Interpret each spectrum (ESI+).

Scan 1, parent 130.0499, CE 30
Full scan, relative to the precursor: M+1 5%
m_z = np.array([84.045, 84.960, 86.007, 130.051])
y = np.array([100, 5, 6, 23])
Composition C5H8NO3+; not identified further. May be an in-source fragment. Elutes at 2.5 min.

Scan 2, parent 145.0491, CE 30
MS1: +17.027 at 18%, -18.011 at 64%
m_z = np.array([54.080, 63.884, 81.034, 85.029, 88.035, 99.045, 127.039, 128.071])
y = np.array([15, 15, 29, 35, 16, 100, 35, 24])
Composition C6H9O4+; not identified further. May be an in-source fragment. Elutes at 2.5 min.

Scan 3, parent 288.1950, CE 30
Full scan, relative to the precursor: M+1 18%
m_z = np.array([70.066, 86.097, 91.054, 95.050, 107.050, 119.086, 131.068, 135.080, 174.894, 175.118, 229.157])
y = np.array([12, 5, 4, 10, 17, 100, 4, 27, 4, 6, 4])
Composition C18H26NO2+; not identified further. Elutes at 2.5 min.

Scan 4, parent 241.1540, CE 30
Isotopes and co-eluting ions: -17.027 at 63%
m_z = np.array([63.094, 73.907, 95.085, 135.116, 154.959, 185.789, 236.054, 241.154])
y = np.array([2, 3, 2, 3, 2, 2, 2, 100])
Not annotated. Elutes at 2.5 min.

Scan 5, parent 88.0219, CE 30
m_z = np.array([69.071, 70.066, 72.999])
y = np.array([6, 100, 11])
Unassigned. Elutes at 2.6 min.

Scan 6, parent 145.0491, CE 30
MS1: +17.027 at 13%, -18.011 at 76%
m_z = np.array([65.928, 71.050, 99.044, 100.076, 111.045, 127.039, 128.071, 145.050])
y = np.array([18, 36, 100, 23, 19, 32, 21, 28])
Composition C6H9O4+; not identified further. May be an in-source fragment. Elutes at 2.7 min.

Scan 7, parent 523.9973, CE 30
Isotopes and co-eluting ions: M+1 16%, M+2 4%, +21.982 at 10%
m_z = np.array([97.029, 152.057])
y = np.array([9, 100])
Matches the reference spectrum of Guanosine triphosphate. Formula C10H16N5O14P3, ion [M+H]+, structure Nc1nc2c(ncn2C2OC(COP(=O)(O)OP(=O)(O)OP(=O)(O)O)C(O)C2O)c(=O)[nH]1. No standard was run, so an isomer is possible. Elutes at 2.7 min.

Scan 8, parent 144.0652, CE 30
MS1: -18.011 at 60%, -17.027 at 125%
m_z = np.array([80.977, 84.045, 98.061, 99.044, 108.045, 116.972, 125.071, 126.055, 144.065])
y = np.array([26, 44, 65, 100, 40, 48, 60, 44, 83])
Composition C6H10NO3+; not identified further. Elutes at 2.7 min.

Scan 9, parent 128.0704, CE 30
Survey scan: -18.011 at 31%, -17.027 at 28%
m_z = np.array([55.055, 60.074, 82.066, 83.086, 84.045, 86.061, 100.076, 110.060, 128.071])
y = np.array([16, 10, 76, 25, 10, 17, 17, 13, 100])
Composition C6H10NO2+; not identified further. Elutes at 2.9 min.

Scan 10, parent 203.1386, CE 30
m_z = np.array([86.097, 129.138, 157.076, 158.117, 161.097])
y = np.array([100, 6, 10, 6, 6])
C9H19N2O3+; most likely C9H18N2O3 as [M+H]+. No structure assigned. Likely class: Carboxylic acids and derivatives. Elutes at 2.9 min.
Possible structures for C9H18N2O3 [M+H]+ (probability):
  Ala-Ile, CCC(C)C(NC(=O)C(C)N)C(=O)O, p=0.23
  Ala-Leu, CC(C)CC(NC(=O)C(C)N)C(=O)O, p=0.04
  other, p=0.73

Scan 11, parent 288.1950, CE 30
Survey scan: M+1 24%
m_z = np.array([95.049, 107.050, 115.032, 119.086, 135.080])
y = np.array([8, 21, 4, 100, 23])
C18H26NO2+; most likely C18H22O2 as [M+NH4]+. No structure assigned. Elutes at 3.0 min.
Possible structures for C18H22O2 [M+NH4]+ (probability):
  Dicumyl peroxide, CC(C)(OOC(C)(C)c1ccccc1)c1ccccc1, p=0.10
  other, p=0.90

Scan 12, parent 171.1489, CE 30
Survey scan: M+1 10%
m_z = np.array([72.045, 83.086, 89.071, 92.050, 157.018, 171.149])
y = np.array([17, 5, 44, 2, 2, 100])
Composition C9H19N2O+; not identified further. Elutes at 3.0 min.

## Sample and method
Organism: Homo sapiens
Mass spectrometer: Agilent 6545 QTOF
Genotype: control (empty vector)
Material: breast cancer cells
Extract: 80% methanol
Strain: MDA-MB-231
Run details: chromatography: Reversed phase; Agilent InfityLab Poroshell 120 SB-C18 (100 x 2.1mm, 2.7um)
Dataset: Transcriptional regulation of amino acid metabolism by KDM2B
